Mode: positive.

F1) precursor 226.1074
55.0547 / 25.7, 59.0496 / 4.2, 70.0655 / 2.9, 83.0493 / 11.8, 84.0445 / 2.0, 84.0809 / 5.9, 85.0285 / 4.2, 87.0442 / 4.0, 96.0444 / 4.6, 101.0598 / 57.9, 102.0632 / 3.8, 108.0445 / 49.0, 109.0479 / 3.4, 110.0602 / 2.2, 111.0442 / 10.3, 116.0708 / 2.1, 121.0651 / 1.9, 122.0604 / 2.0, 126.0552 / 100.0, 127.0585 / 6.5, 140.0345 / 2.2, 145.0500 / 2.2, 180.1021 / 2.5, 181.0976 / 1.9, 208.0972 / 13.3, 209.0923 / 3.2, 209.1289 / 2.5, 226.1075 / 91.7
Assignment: Ion C11H16NO4+, likely [M+H]+ of C11H15NO4; structure open. Observed at 22 s.
Fragment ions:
55.0547 C4H7+
59.0496 C3H7O+
83.0493 C5H7O+
84.0809 C5H10N+
85.0285 C4H5O2+
96.0444 C5H6NO+
101.0598 C5H9O2+
108.0445 C6H6NO+
111.0442 C6H7O2+
126.0552 C6H8NO2+
208.0972 C11H14NO3+
226.1075 precursor

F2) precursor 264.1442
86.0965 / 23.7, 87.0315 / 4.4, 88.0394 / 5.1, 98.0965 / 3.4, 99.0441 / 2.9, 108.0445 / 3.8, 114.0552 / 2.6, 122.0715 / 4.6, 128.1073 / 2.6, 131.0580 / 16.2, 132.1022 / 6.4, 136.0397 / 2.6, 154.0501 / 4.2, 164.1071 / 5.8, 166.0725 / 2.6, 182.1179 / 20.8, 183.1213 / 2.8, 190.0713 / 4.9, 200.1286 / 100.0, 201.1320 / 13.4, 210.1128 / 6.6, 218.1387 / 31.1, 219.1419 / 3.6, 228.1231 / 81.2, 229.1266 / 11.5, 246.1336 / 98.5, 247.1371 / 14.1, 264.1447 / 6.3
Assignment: Level 3: related to the [M+H]+ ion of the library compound, CC(C)CC(NC(C=O)C(O)C(O)C(O)CO)C(=O)O, with -CH2O (-30.0106 Da). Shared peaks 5, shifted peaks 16. So [M+H]+ of C11H21NO6. The formula is firmer than the structure. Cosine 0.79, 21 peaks. Observed at 23 s.
Fragment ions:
86.0965 C5H12N+
88.0394 C3H6NO2+
98.0965 C6H12N+
99.0441 C5H7O2+
114.0552 C5H8NO2+
128.1073 C7H14NO+
132.1022 C6H14NO2+
164.1071 C10H14NO+
182.1179 C10H16NO2+
190.0713 C7H12NO5+
200.1286 C10H18NO3+
210.1128 C11H16NO3+
218.1387 C10H20NO4+
228.1231 C11H18NO4+
246.1336 C11H20NO5+
264.1447 precursor

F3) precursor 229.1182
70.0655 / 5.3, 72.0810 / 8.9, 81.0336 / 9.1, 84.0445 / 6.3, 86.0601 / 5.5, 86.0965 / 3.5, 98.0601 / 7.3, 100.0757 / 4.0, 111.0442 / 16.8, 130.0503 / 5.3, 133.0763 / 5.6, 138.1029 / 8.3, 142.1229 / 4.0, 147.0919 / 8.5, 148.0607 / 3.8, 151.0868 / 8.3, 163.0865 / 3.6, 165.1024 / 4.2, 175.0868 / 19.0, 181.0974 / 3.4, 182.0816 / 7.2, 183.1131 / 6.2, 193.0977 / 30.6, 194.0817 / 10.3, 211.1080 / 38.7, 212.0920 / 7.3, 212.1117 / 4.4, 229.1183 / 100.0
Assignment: Ion C10H17N2O4+, likely [M+H]+ of C10H16N2O4; structure open. Observed at 23 s.
Fragment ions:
70.0655 C4H8N+
72.0810 C4H10N+
81.0336 C5H5O+
84.0445 C4H6NO+
86.0601 C4H8NO+
86.0965 C5H12N+
98.0601 C5H8NO+
100.0757 C5H10NO+
111.0442 C6H7O2+
130.0503 C5H8NO3+
133.0763 C8H9N2+
142.1229 C8H16NO+
147.0919 C9H11N2+
148.0607 C5H10NO4+
151.0868 C8H11N2O+
163.0865 C9H11N2O+
165.1024 C9H13N2O+
175.0868 C10H11N2O+
181.0974 C9H13N2O2+
182.0816 C9H12NO3+
183.1131 C9H15N2O2+
193.0977 C10H13N2O2+
194.0817 C10H12NO3+
211.1080 C10H15N2O3+
212.0920 C10H14NO4+
229.1183 precursor

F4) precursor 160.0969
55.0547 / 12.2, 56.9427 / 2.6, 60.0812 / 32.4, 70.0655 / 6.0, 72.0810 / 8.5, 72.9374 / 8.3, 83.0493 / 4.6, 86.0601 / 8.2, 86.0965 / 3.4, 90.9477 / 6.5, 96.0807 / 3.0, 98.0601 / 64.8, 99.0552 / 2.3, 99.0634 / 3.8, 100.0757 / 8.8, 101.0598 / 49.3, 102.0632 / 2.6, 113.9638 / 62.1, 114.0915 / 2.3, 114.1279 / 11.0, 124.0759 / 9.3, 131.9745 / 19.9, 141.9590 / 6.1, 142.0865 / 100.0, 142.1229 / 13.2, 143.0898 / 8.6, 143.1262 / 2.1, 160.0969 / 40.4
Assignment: Ion C7H14NO3+, likely [M+H]+ of C7H13NO3; structure open. Observed at 24 s.
Possible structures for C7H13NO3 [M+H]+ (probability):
1-(2,3-dihydroxypropyl)pyrrolidin-2-one, O=C1CCCN1CC(O)CO (in silico): 0.12
something else: 0.88
Fragment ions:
55.0547 C4H7+
60.0812 C3H10N+
70.0655 C4H8N+
72.0810 C4H10N+
83.0493 C5H7O+
86.0601 C4H8NO+
98.0601 C5H8NO+
100.0757 C5H10NO+
101.0598 C5H9O2+
124.0759 C7H10NO+
142.0865 C7H12NO2+
160.0969 precursor

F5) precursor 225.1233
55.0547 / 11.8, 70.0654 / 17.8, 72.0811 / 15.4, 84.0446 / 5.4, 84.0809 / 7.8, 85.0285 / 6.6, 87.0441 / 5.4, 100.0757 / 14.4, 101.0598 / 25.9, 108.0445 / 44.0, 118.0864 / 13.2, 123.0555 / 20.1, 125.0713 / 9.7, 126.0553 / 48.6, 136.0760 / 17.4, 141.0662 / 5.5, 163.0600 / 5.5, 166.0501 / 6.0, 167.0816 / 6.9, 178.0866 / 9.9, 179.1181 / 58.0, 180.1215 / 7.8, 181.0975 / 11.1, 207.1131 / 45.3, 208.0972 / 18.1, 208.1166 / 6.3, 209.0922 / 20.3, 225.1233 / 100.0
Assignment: Ion C11H17N2O3+, likely [M+H]+ of C11H16N2O3; structure open. Observed at 25 s.
Fragment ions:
55.0547 C4H7+
70.0654 C4H8N+
72.0811 C4H10N+
84.0446 C4H6NO+
84.0809 C5H10N+
85.0285 C4H5O2+
87.0441 C4H7O2+
100.0757 C5H10NO+
101.0598 C5H9O2+
108.0445 C6H6NO+
118.0864 C5H12NO2+
123.0555 C6H7N2O+
125.0713 C6H9N2O+
126.0553 C6H8NO2+
136.0760 C8H10NO+
141.0662 C6H9N2O2+
166.0501 C8H8NO3+
167.0816 C8H11N2O2+
178.0866 C10H12NO2+
179.1181 C10H15N2O+
181.0975 C9H13N2O2+
207.1131 C11H15N2O2+
208.0972 C11H14NO3+
209.0922 C10H13N2O3+
225.1233 precursor

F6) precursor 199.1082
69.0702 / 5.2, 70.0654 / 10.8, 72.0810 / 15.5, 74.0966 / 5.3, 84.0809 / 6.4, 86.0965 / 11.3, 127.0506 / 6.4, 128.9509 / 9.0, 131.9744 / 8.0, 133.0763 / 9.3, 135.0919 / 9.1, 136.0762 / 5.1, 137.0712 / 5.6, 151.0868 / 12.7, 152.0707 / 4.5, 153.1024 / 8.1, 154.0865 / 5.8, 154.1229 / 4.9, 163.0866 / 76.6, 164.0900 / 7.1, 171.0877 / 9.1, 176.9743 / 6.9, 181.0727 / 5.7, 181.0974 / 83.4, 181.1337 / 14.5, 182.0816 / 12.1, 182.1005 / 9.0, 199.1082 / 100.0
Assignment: Ion C9H15N2O3+, likely [M+H]+ of C9H14N2O3; structure open. Observed at 25 s.
Possible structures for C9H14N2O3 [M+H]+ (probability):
2-Methyl-3-(2',3',4'-trihydroxybutyl)pyrazine, Cc1nccnc1CC(O)C(O)CO: 0.08
4-(6-methylpyrazin-2-yl)butane-1,2,3-triol, Cc1cncc(CC(O)C(O)CO)n1: 0.04
something else: 0.88
Fragment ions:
69.0702 C5H9+
70.0654 C4H8N+
72.0810 C4H10N+
74.0966 C4H12N+
84.0809 C5H10N+
86.0965 C5H12N+
127.0506 C5H7N2O2+
133.0763 C8H9N2+
135.0919 C8H11N2+
136.0762 C8H10NO+
137.0712 C7H9N2O+
151.0868 C8H11N2O+
152.0707 C8H10NO2+
153.1024 C8H13N2O+
154.0865 C8H12NO2+
163.0866 C9H11N2O+
181.0974 C9H13N2O2+
182.0816 C9H12NO3+
199.1082 precursor

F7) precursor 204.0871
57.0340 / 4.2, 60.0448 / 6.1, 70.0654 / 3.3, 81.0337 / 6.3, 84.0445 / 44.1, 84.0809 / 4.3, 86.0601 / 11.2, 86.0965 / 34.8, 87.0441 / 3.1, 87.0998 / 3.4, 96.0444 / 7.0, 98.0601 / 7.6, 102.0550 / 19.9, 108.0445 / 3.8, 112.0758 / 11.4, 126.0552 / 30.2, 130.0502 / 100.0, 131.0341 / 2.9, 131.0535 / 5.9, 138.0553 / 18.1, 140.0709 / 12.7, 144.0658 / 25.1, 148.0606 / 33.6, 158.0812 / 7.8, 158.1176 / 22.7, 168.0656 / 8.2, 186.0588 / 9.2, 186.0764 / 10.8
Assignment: Composition C8H14NO5+; not identified further. Likely class: Carboxylic acids and derivatives. Observed at 26 s.
Fragment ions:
57.0340 C3H5O+
60.0448 C2H6NO+
81.0337 C5H5O+
84.0445 C4H6NO+
84.0809 C5H10N+
86.0601 C4H8NO+
86.0965 C5H12N+
96.0444 C5H6NO+
98.0601 C5H8NO+
102.0550 C4H8NO2+
112.0758 C6H10NO+
126.0552 C6H8NO2+
130.0502 C5H8NO3+
138.0553 C7H8NO2+
140.0709 C7H10NO2+
144.0658 C6H10NO3+
148.0606 C5H10NO4+
158.0812 C7H12NO3+
168.0656 C8H10NO3+
186.0764 C8H12NO4+

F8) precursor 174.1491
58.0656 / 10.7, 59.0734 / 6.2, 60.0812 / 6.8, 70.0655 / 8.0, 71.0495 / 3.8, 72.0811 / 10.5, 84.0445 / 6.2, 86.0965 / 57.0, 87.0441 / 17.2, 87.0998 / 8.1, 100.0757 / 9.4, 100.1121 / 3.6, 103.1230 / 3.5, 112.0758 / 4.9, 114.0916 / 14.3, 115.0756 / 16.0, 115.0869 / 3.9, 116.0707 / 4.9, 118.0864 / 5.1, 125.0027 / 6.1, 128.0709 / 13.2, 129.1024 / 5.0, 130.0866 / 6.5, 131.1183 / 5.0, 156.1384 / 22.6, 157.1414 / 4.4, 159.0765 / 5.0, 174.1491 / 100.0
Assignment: Composition C9H20NO2+; not identified further. Observed at 26 s.
Fragment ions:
58.0656 C3H8N+
60.0812 C3H10N+
70.0655 C4H8N+
71.0495 C4H7O+
72.0811 C4H10N+
84.0445 C4H6NO+
86.0965 C5H12N+
87.0441 C4H7O2+
100.0757 C5H10NO+
100.1121 C6H14N+
112.0758 C6H10NO+
114.0916 C6H12NO+
115.0756 C6H11O2+
116.0707 C5H10NO2+
118.0864 C5H12NO2+
130.0866 C6H12NO2+
156.1384 C9H18NO+
174.1491 precursor

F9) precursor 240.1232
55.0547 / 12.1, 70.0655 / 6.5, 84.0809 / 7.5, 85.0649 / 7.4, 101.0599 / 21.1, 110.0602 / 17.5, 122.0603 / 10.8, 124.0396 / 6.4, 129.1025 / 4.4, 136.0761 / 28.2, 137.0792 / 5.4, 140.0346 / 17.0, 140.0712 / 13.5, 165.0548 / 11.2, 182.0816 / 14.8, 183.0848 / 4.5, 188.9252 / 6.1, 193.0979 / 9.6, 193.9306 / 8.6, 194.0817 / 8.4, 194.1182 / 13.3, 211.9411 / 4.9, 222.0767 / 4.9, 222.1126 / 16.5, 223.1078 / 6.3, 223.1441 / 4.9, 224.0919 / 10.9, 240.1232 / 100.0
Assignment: Ion C12H18NO4+, likely [M+H]+ of C12H17NO4; structure open. Observed at 27 s.
Possible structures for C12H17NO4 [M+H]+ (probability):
CC(CO)NC(Cc1ccc(O)cc1)C(=O)O: 0.18
something else: 0.82
Fragment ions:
55.0547 C4H7+
70.0655 C4H8N+
84.0809 C5H10N+
85.0649 C5H9O+
101.0599 C5H9O2+
110.0602 C6H8NO+
122.0603 C7H8NO+
124.0396 C6H6NO2+
136.0761 C8H10NO+
140.0346 C6H6NO3+
140.0712 C7H10NO2+
165.0548 C9H9O3+
182.0816 C9H12NO3+
194.0817 C10H12NO3+
194.1182 C11H16NO2+
222.1126 C12H16NO3+
224.0919 C11H14NO4+
240.1232 precursor

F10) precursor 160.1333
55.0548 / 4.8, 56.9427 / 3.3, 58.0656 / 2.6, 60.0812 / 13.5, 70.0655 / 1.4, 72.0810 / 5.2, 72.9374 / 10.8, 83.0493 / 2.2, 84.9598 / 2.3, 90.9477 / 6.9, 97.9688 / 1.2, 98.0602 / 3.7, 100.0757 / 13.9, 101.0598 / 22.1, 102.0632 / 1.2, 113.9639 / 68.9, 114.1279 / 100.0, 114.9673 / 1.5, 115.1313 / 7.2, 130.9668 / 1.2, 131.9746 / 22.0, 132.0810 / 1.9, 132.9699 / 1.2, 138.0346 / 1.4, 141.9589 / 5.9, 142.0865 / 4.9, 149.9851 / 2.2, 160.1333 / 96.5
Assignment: Composition C8H18NO2+; not identified further. Observed at 27 s.
Fragment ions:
55.0548 C4H7+
60.0812 C3H10N+
72.0810 C4H10N+
100.0757 C5H10NO+
101.0598 C5H9O2+
114.1279 C7H16N+
160.1333 precursor

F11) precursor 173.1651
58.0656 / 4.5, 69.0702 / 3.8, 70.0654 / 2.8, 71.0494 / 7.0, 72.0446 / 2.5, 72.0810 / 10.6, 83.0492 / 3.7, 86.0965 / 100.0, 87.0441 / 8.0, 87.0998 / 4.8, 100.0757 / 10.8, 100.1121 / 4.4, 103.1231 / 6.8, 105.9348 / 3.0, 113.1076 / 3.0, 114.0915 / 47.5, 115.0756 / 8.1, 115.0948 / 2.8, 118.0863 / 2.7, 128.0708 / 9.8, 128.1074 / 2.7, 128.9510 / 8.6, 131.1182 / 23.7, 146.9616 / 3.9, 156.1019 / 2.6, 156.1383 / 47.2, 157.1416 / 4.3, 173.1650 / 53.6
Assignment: Ion C9H21N2O+, likely [M+H]+ of C9H20N2O; structure open. Observed at 28 s.
Fragment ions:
58.0656 C3H8N+
71.0494 C4H7O+
72.0810 C4H10N+
86.0965 C5H12N+
100.0757 C5H10NO+
100.1121 C6H14N+
103.1231 C5H15N2+
114.0915 C6H12NO+
131.1182 C6H15N2O+
156.1383 C9H18NO+
173.1650 precursor

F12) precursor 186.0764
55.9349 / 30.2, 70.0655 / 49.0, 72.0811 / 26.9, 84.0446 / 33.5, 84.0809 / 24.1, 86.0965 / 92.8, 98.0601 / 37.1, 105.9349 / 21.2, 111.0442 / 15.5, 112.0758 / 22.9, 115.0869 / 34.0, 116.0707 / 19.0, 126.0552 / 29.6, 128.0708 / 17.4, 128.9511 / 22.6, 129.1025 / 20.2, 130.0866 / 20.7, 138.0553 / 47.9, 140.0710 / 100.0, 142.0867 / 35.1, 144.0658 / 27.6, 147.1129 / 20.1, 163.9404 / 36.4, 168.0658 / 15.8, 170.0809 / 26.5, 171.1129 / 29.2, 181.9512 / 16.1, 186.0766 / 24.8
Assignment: Composition C8H12NO4+; not identified further. Observed at 29 s.
Fragment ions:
70.0655 C4H8N+
72.0811 C4H10N+
84.0446 C4H6NO+
84.0809 C5H10N+
86.0965 C5H12N+
98.0601 C5H8NO+
111.0442 C6H7O2+
112.0758 C6H10NO+
116.0707 C5H10NO2+
126.0552 C6H8NO2+
128.0708 C6H10NO2+
130.0866 C6H12NO2+
138.0553 C7H8NO2+
140.0710 C7H10NO2+
142.0867 C7H12NO2+
144.0658 C6H10NO3+
168.0658 C8H10NO3+
186.0766 precursor
